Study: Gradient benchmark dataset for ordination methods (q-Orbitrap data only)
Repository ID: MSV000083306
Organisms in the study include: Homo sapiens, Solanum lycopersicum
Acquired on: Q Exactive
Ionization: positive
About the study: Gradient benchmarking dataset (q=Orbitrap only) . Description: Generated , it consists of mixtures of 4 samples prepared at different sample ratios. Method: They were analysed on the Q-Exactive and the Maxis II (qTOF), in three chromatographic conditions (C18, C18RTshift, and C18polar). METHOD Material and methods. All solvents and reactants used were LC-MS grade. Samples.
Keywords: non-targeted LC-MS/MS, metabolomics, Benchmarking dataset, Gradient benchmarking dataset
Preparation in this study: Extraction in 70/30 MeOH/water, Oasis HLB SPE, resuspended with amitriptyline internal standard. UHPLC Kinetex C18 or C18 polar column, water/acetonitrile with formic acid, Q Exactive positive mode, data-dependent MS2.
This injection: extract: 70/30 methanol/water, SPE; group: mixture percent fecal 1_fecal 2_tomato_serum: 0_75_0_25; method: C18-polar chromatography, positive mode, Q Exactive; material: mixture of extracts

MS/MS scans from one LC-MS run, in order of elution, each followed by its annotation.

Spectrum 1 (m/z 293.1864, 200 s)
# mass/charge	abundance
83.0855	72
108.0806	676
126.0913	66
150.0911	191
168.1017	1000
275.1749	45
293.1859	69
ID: The ion is C16H25N2O3+. (p = 0.98).
Peaks:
293.1859 C16H25N2O3+ (precursor)
275.1749 C16H23N2O2+ (loss of H2O)
168.1017 C9H14NO2+ (loss of C7H11NO)
150.0911 C9H12NO+ (loss of C7H13NO2)
126.0913 C7H12NO+ (loss of C9H13NO2)
108.0806 C7H10N+ (loss of C9H15NO3)
83.0855 C6H11+

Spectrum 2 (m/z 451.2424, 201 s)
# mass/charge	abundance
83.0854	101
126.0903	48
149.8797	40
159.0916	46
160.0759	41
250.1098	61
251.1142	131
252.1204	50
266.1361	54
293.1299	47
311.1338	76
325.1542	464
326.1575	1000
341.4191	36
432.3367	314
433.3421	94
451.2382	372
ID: Unassigned.

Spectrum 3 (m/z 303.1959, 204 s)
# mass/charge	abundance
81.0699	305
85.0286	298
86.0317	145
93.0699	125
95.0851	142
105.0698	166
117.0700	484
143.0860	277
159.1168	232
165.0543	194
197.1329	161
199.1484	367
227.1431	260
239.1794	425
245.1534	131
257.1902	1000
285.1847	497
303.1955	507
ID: The ion is C19H27O3+. (p = 1.00).
Peaks:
303.1955 C19H27O3+ (precursor)
285.1847 C19H25O2+ (loss of H2O)
257.1902 C18H25O+ (loss of CH2O2)
245.1534 C16H21O2+ (loss of C3H6O)
239.1794 C18H23+ (loss of CH2O2 + H2O)
227.1431 C16H19O+ (loss of C3H8O2)
199.1484 C15H19+ (loss of C4H8O3)
197.1329 C15H17+ (loss of C4H10O3)
165.0543 C9H9O3+ (loss of C10H18)
159.1168 C12H15+ (loss of C7H12O3)
143.0860 C11H11+ (loss of C8H16O3)
117.0700 C9H9+ (loss of C10H18O3)
105.0698 C8H9+ (loss of C11H18O3)
95.0851 C7H11+
93.0699 C7H9+
85.0286 C4H5O2+
81.0699 C6H9+

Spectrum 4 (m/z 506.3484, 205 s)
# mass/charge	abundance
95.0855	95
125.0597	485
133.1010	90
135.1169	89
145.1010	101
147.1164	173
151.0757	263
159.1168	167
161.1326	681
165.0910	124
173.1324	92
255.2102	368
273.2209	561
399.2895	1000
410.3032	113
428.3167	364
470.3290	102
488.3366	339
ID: Level 4: C29H48NO6+.
Peaks:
488.3366 C29H46NO5+ (loss of H2O)
428.3167 C27H42NO3+ (loss of C2H6O3)
410.3032 C24H42O5+•
399.2895 C26H39O3+ (loss of C3H9NO3)
273.2209 C19H29O+
255.2102 C19H27+
173.1324 C13H17+
165.0910 C10H13O2+
161.1326 C12H17+
159.1168 C12H15+
151.0757 C9H11O2+
147.1164 C11H15+
145.1010 C11H13+
135.1169 C10H15+
133.1010 C10H13+
125.0597 C7H9O2+
95.0855 C7H11+

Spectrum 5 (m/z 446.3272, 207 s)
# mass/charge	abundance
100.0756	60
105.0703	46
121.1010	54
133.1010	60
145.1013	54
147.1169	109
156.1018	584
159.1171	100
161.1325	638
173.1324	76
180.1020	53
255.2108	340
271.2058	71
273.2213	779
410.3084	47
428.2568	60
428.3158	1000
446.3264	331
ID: The ion is C27H44NO4+. (p = 1.00).
Peaks:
446.3264 C27H44NO4+ (precursor)
428.3158 C27H42NO3+ (loss of H2O)
273.2213 C19H29O+ (loss of C8H15NO3)
271.2058 C19H27O+ (loss of C8H17NO3)
255.2108 C19H27+ (loss of C8H17NO4)
180.1020 C10H14NO2+
173.1324 C13H17+
161.1325 C12H17+
159.1171 C12H15+
156.1018 C8H14NO2+
147.1169 C11H15+
145.1013 C11H13+
133.1010 C10H13+
121.1010 C9H13+
105.0703 C8H9+
100.0756 C5H10NO+

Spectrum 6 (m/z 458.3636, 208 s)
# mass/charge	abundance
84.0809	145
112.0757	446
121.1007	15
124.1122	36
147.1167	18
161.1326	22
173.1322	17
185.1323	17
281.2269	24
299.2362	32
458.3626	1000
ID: The ion is C29H48NO3+. (p = 0.99).
Peaks:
458.3626 C29H48NO3+ (precursor)
299.2362 C21H31O+ (loss of C8H17NO2)
281.2269 C21H29+ (loss of C8H19NO3)
161.1326 C12H17+
147.1167 C11H15+
124.1122 C8H14N+
112.0757 C6H10NO+
84.0809 C5H10N+
Chance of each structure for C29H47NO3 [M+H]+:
CC1=C(CC2CCCC3CC(=O)CCC32C)C(C)CCC2(C1)OC1CC(C)CN(O)C1C2C, p=15%
CCOC12CC(C)CNC1C(C)C1C(CC3C4CCC5CC(=O)CCC5(C)C4CCC31C)O2 (in silico), p=7%
CC(=O)N1CC(C)CCC12OC1CC3C4CCC5CC(O)CCC5(C)C4CCC3(C)C1C2C, p=3%
none of these, p=75%

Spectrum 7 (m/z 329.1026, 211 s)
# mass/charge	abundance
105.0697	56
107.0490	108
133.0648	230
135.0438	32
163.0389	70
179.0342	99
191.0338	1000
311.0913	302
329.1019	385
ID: Ion C18H17O6+, likely [M+H]+ of C18H16O6; structure open. (p = 0.98).
Peaks:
329.1019 C18H17O6+ (precursor)
311.0913 C18H15O5+ (loss of H2O)
191.0338 C10H7O4+ (loss of C8H10O2)
179.0342 C9H7O4+ (loss of C9H10O2)
163.0389 C9H7O3+ (loss of C9H10O3)
133.0648 C9H9O+ (loss of C9H8O5)
107.0490 C7H7O+
105.0697 C8H9+

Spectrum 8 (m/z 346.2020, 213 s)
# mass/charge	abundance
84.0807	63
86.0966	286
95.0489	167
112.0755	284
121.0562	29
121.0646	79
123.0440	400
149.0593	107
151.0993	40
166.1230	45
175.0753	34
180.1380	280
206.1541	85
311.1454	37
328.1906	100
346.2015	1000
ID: The ion is C20H28NO4+. (p = 0.99).
Peaks:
346.2015 C20H28NO4+ (precursor)
328.1906 C20H26NO3+ (loss of H2O)
206.1541 C13H20NO+ (loss of C7H8O3)
180.1380 C11H18NO+ (loss of C9H10O3)
175.0753 C11H11O2+ (loss of C9H17NO2)
166.1230 C10H16NO+ (loss of C10H12O3)
151.0993 C9H13NO+•
149.0593 C9H9O2+ (loss of C11H19NO2)
123.0440 C7H7O2+
121.0646 C8H9O+
112.0755 C6H10NO+
95.0489 C6H7O+
86.0966 C5H12N+
84.0807 C5H10N+

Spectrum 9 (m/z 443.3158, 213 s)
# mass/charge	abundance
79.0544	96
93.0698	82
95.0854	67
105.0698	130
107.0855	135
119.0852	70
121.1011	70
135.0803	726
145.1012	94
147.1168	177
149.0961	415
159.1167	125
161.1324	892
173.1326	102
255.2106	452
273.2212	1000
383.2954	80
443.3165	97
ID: The ion is C28H43O4+. (p = 0.92).
Peaks:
443.3165 C28H43O4+ (precursor)
383.2954 C26H39O2+ (loss of C2H4O2)
273.2212 C19H29O+ (loss of C9H14O3)
255.2106 C19H27+ (loss of C9H16O4)
173.1326 C13H17+
161.1324 C12H17+
159.1167 C12H15+
149.0961 C10H13O+
147.1168 C11H15+
145.1012 C11H13+
135.0803 C9H11O+
121.1011 C9H13+
119.0852 C9H11+
107.0855 C8H11+
105.0698 C8H9+
95.0854 C7H11+
93.0698 C7H9+
79.0544 C6H7+

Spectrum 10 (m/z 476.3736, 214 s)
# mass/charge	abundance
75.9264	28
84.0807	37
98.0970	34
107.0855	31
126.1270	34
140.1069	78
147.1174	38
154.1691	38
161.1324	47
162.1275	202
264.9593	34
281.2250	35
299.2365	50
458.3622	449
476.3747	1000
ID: The ion is C29H50NO4+. (p = 0.98).
Peaks:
476.3747 C29H50NO4+ (precursor)
458.3622 C29H48NO3+ (loss of H2O)
299.2365 C21H31O+ (loss of C8H19NO3)
162.1275 C11H16N+
161.1324 C12H17+
147.1174 C11H15+
140.1069 C8H14NO+
126.1270 C8H16N+
107.0855 C8H11+
98.0970 C6H12N+
84.0807 C5H10N+

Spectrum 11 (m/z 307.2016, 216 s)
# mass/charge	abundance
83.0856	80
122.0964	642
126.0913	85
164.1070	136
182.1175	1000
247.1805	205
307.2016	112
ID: Best ion formula, uncertain: C17H27N2O3+. (p = 0.51).
Peaks:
307.2016 C17H27N2O3+ (precursor)
247.1805 C15H23N2O+ (loss of C2H4O2)
182.1175 C10H16NO2+ (loss of C7H11NO)
164.1070 C10H14NO+ (loss of C7H13NO2)
126.0913 C7H12NO+ (loss of C10H15NO2)
122.0964 C8H12N+ (loss of C9H15NO3)
83.0856 C6H11+

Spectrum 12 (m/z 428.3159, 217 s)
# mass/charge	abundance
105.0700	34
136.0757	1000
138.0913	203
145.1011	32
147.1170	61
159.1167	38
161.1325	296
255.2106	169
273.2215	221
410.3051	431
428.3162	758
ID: The ion is C27H42NO3+. (p = 1.00).
Peaks:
428.3162 C27H42NO3+ (precursor)
410.3051 C27H40NO2+ (loss of H2O)
273.2215 C19H29O+ (loss of C8H13NO2)
255.2106 C19H27+ (loss of C8H15NO3)
161.1325 C12H17+
147.1170 C11H15+
138.0913 C8H12NO+
136.0757 C8H10NO+
